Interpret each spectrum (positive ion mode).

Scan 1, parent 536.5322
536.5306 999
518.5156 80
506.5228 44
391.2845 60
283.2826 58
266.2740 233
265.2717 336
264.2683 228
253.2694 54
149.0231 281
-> Unassigned. Retention 7.2 min.

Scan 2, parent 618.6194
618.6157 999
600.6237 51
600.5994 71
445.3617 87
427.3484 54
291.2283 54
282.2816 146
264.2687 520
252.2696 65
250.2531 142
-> Ion formula C41H80NO2+; adduct and structure open. Retention 8.8 min.
Peak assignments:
  250.2531 C17H32N+
  252.2696 C17H34N+
  264.2687 C18H34N+
  282.2816 C18H36NO+
  618.6157 C41H80NO2+ precursor

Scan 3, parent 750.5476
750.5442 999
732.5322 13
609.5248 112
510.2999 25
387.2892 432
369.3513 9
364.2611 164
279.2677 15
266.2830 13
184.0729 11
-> Ion formula C43H77NO7P+; adduct and structure open. Retention 7.0 min.
Peak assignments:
  387.2892 C25H39O3+
  510.2999 C27H45NO6P+
  609.5248 C41H69O3+
  750.5442 C43H77NO7P+ precursor

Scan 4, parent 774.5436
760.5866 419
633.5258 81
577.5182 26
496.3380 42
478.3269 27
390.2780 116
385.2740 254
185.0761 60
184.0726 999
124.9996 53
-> Ion formula C45H77NO7P+; adduct and structure open. Class: Glycerophospholipids. Retention 6.8 min.
Peak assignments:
  124.9996 C2H6O4P+
  184.0726 C5H15NO4P+
  633.5258 C43H69O3+

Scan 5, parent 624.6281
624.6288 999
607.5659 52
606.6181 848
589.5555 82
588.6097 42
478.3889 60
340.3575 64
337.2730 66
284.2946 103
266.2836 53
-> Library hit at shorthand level: Cer 40:0;O2 | C40H81NO3 | [M+H]+. Sum composition; the individual chains are not resolved. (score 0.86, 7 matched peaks). Retention 8.6 min.
Peak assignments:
  266.2836 C18H36N+
  284.2946 C18H38NO+
  340.3575 C22H46NO+
  588.6097 C40H78NO+ (2 H2O lost)
  606.6181 C40H80NO2+ (H2O lost)
  624.6288 C40H82NO3+ precursor

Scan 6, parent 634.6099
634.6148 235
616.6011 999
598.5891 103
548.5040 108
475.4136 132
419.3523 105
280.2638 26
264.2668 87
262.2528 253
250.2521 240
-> Ion formula C41H80NO3+; adduct and structure open. Retention 8.4 min.
Peak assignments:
  250.2521 C17H32N+
  262.2528 C18H32N+
  264.2668 C18H34N+
  548.5040 C35H66NO3+ (C6H14 lost)
  598.5891 C41H76NO+ (2 H2O lost)
  616.6011 C41H78NO2+ (H2O lost)
  634.6148 C41H80NO3+ precursor

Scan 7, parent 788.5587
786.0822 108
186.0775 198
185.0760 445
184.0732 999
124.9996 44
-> ether phosphatidylcholine; PC O-38:8; C46H78NO7P; [M+H]+. Retention 6.9 min.
Peak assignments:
  124.9996 C2H6O4P+
  184.0732 C5H15NO4P+

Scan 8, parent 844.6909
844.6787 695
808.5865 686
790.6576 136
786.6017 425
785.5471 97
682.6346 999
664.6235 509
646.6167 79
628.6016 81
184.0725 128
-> Ion C48H94NO10+, likely [M+H]+ of C48H93NO10; structure open. Retention 7.6 min.
Peak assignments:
  646.6167 C42H80NO3+
  664.6235 C42H82NO4+
  682.6346 C42H84NO5+
  786.6017 C44H84NO10+ (C4H10 lost)
  790.6576 C48H88NO7+ (3 H2O lost)
  844.6787 C48H94NO10+ precursor

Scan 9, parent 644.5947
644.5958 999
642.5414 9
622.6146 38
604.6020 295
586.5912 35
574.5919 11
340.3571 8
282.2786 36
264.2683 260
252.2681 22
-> Ion C40H79NNaO3+, likely [M+Na]+ of C40H79NO3; structure open. Retention 8.5 min.
Peak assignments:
  252.2681 C17H34N+
  282.2786 C18H36NO+
  644.5958 C40H79NNaO3+ precursor

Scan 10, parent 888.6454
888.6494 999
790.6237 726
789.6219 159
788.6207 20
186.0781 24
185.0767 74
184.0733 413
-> PC 44:7, C52H90NO8P, [M+H]+; phosphatidylcholine by its class-specific fragments. Retention 7.5 min.
Peak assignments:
  184.0733 C5H15NO4P+
  888.6494 C52H91NO8P+ precursor

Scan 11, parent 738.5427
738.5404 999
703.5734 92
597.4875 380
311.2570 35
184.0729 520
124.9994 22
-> Lipid: PC O-34:5 (C42H76NO7P, [M+H]+). Only the total of carbons and double bonds is known. Retention 5.9 min.
Peak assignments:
  124.9994 C2H6O4P+
  184.0729 C5H15NO4P+
  311.2570 C19H35O3+
  738.5404 C42H77NO7P+ precursor

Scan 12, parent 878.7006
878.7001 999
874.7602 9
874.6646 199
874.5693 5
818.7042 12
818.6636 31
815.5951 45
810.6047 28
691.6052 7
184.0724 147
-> ether phosphatidylcholine; PC O-44:5; C52H96NO7P; [M+H]+. Retention 8.5 min.
Peak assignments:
  184.0724 C5H15NO4P+
  878.7001 C52H97NO7P+ precursor

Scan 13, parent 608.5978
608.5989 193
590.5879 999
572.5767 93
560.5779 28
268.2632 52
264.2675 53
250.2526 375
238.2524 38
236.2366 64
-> Ion formula C39H78NO3+; adduct and structure open. Retention 8.3 min.
Peak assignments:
  236.2366 C16H30N+
  250.2526 C17H32N+
  264.2675 C18H34N+
  268.2632 C17H34NO+
  572.5767 C39H74NO+ (2 H2O lost)
  590.5879 C39H76NO2+ (H2O lost)
  608.5989 C39H78NO3+ precursor

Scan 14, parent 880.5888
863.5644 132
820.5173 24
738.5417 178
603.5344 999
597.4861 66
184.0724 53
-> phosphatidylinositol; PI 36:2; C45H83O13P; [M+NH4]+. Only the total of carbons and double bonds is known. Retention 6.0 min.
Peak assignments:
  597.4861 C32H70O7P+
  603.5344 C39H71O4+
  863.5644 C45H84O13P+ (NH3 lost)

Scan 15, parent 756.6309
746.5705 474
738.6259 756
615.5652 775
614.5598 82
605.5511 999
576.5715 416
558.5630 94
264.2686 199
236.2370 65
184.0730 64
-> Ion C44H86NO8+, likely [M+H]+ of C44H85NO8; structure open. Retention 7.5 min.
Peak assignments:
  236.2370 C16H30N+
  264.2686 C18H34N+
  558.5630 C38H72NO+
  576.5715 C38H74NO2+
  605.5511 C39H73O4+
  615.5652 C41H75O3+
  738.6259 C44H84NO7+ (H2O lost)

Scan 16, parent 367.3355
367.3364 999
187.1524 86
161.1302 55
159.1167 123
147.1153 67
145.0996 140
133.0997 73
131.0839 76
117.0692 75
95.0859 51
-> Ion formula C27H43+; adduct and structure open. Class: Steroids and steroid derivatives. Retention 9.3 min.
Peak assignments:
  95.0859 C7H11+
  117.0692 C9H9+
  133.0997 C10H13+
  145.0996 C11H13+
  147.1153 C11H15+
  159.1167 C12H15+
  367.3364 C27H43+ precursor

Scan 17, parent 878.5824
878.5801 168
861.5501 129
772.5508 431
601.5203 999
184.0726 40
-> Ion formula C45H85NO13P+; adduct and structure open. Retention 5.4 min.
Peak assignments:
  601.5203 C39H69O4+
  861.5501 C45H82O13P+ (NH3 lost)
  878.5801 C45H85NO13P+ precursor

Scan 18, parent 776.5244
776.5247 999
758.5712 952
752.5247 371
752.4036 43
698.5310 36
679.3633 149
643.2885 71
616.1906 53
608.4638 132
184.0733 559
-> [M+H]+ of PC 36:7, C44H74NO8P (rule-based lipid annotation). Only the total of carbons and double bonds is known. Retention 5.2 min.
Peak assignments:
  184.0733 C5H15NO4P+
  776.5247 C44H75NO8P+ precursor

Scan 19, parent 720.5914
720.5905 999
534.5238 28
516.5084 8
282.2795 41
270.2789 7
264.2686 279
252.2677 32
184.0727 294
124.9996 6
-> ether phosphatidylcholine; PC O-32:0; C40H82NO7P; [M+H]+. Retention 7.2 min.
Peak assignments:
  184.0727 C5H15NO4P+
  252.2677 C17H34N+
  264.2686 C18H34N+
  282.2795 C18H36NO+
  534.5238 C35H68NO2+
  720.5905 C40H83NO7P+ precursor

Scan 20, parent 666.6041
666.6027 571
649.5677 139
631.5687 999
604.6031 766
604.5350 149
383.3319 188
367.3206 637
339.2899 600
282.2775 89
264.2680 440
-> Ion formula C41H80NO5+; adduct and structure open. Retention 8.6 min.
Peak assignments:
  264.2680 C18H34N+
  282.2775 C18H36NO+
  339.2899 C21H39O3+
  367.3206 C23H43O3+
  604.5350 C38H70NO4+ (C3H10O lost)
  604.6031 C40H78NO2+ (CH2O3 lost)
  631.5687 C41H75O4+ (H2O + NH3 lost)
  666.6027 C41H80NO5+ precursor

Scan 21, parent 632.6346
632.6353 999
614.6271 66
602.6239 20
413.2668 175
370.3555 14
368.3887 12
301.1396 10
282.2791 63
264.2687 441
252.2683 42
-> Ion formula C42H82NO2+; adduct and structure open. Retention 8.9 min.
Peak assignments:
  252.2683 C17H34N+
  264.2687 C18H34N+
  282.2791 C18H36NO+
  602.6239 C41H80NO+ (CH2O lost)
  614.6271 C42H80NO+ (H2O lost)
  632.6353 C42H82NO2+ precursor

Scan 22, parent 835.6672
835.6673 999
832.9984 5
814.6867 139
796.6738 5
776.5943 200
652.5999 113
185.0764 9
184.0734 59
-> [M+Na]+ of SM 42:2;O2, C47H93N2O6P. Retention 7.9 min.
Peak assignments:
  776.5943 C44H84NNaO6P+ (C3H9N lost)
  835.6673 C47H93N2NaO6P+ precursor

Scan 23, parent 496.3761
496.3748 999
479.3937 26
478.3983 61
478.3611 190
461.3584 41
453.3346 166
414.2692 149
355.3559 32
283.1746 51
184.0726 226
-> Ion formula C25H55NO6P+; adduct and structure open. Retention 3.9 min.
Peak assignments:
  184.0726 C5H15NO4P+
  355.3559 C23H47O2+
  453.3346 C23H50O6P+ (C2H5N lost)
  478.3611 C25H53NO5P+ (H2O lost)
  496.3748 C25H55NO6P+ precursor

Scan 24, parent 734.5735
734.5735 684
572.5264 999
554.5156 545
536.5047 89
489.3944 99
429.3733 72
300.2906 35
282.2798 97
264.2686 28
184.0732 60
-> Ion formula C40H80NO10+; adduct and structure open. Retention 5.7 min.
Peak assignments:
  282.2798 C18H36NO+
  536.5047 C34H66NO3+
  554.5156 C34H68NO4+
  572.5264 C34H70NO5+
  734.5735 C40H80NO10+ precursor

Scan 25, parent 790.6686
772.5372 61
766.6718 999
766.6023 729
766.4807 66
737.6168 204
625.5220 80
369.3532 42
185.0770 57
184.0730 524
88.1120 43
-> [M+H]+ of PC O-37:0, C45H92NO7P (rule-based lipid annotation). Only the total of carbons and double bonds is known. Retention 9.1 min.
Peak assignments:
  88.1120 C5H14N+
  184.0730 C5H15NO4P+
  369.3532 C27H45+
  625.5220 C34H74O7P+
  737.6168 C45H86O5P+ (2 H2O + NH3 lost)

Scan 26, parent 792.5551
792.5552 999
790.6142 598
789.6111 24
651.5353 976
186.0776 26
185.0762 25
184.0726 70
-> Ion formula C45H79NO8P+; adduct and structure open. Retention 7.0 min.
Peak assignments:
  184.0726 C5H15NO4P+
  651.5353 C43H71O4+
  792.5552 C45H79NO8P+ precursor

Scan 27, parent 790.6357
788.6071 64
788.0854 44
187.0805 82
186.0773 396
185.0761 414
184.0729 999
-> PC 36:0, C44H88NO8P, [M+H]+; phosphatidylcholine by its class-specific fragments. Retention 7.0 min.
Peak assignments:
  184.0729 C5H15NO4P+
  186.0773 C8H12NO4+

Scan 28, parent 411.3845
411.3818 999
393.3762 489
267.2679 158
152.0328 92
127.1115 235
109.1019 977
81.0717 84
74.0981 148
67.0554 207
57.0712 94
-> Ion formula C26H51O3+; adduct and structure open. Retention 4.6 min.
Peak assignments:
  57.0712 C4H9+
  67.0554 C5H7+
  109.1019 C8H13+
  127.1115 C8H15O+
  267.2679 C18H35O+
  393.3762 C26H49O2+ (H2O lost)
  411.3818 C26H51O3+ precursor

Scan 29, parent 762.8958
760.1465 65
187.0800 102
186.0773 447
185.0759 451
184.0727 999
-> Unknown. Retention 6.3 min.

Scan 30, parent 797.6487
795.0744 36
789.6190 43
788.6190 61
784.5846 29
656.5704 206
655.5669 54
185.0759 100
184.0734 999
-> Ion C46H90N2O6P+, likely [M+H]+ of C46H89N2O6P; structure open. Retention 7.4 min.
Peak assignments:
  184.0734 C5H15NO4P+
  656.5704 C39H79NO4P+

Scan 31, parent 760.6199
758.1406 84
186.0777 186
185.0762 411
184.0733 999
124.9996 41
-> ether phosphatidylcholine; PC O-35:1; C43H86NO7P; [M+H]+. Sum composition; the individual chains are not resolved. Retention 6.3 min.
Peak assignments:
  124.9996 C2H6O4P+
  184.0733 C5H15NO4P+

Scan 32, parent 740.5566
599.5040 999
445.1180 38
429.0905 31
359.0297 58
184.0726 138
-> Ion formula C42H79NO7P+; adduct and structure open. Retention 6.1 min.
Peak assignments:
  184.0726 C5H15NO4P+
  599.5040 C39H67O4+

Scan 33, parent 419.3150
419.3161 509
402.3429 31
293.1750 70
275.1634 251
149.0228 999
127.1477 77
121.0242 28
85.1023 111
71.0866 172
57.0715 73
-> Ion formula C26H43O4+; adduct and structure open. Retention 5.0 min.
Peak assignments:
  71.0866 C5H11+
  85.1023 C6H13+
  127.1477 C9H19+
  149.0228 C8H5O3+
  275.1634 C17H23O3+
  293.1750 C17H25O4+
  419.3161 C26H43O4+ precursor

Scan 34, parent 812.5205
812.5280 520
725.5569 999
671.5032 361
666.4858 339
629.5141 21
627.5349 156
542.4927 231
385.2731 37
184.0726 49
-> Lipid: PE 42:10 (C47H74NO8P, [M+H]+). Retention 5.9 min.
Peak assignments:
  542.4927 C36H64NO2+
  627.5349 C41H71O4+
  671.5032 C45H67O4+
  812.5280 C47H75NO8P+ precursor

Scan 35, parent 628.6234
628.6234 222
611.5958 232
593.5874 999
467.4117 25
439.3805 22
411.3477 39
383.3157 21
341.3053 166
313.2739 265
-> Ion formula C39H82NO4+; adduct and structure open. Class: Glycerolipids. Retention 9.4 min.
Peak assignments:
  313.2739 C19H37O3+
  341.3053 C21H41O3+
  593.5874 C39H77O3+ (H2O + NH3 lost)
  611.5958 C39H79O4+ (NH3 lost)
  628.6234 C39H82NO4+ precursor

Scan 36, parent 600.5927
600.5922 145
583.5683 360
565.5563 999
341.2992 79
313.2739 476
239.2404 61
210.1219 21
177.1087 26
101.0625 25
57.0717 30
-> Ion C37H78NO4+, likely [M+NH4]+ of C37H74O4; structure open. Retention 9.0 min.
Peak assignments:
  313.2739 C19H37O3+
  565.5563 C37H73O3+ (H2O + NH3 lost)
  583.5683 C37H75O4+ (NH3 lost)
  600.5922 C37H78NO4+ precursor

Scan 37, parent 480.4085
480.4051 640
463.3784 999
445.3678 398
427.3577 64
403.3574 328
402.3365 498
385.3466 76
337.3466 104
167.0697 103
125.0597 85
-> Ion formula C29H54NO4+; adduct and structure open. Retention 4.9 min.
Peak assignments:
  125.0597 C7H9O2+
  167.0697 C9H11O3+
  337.3466 C23H45O+
  385.3466 C27H45O+ (C2H9NO3 lost)
  402.3365 C26H44NO2+ (C3H10O2 lost)
  403.3574 C27H47O2+ (C2H7NO2 lost)
  427.3577 C29H47O2+ (2 H2O + NH3 lost)
  445.3678 C29H49O3+ (H2O + NH3 lost)
  463.3784 C29H51O4+ (NH3 lost)
  480.4051 C29H54NO4+ precursor

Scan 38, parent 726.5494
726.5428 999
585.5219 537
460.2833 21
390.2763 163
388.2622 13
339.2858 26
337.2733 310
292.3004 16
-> Ion formula C41H77NO7P+; adduct and structure open. Retention 6.9 min.
Peak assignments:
  337.2733 C21H37O3+
  585.5219 C39H69O3+
  726.5428 C41H77NO7P+ precursor

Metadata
Species: Mus musculus
Material: plasma
Time: 10 months
Treatment: maternal Western high-fat diet, no BPA
Title: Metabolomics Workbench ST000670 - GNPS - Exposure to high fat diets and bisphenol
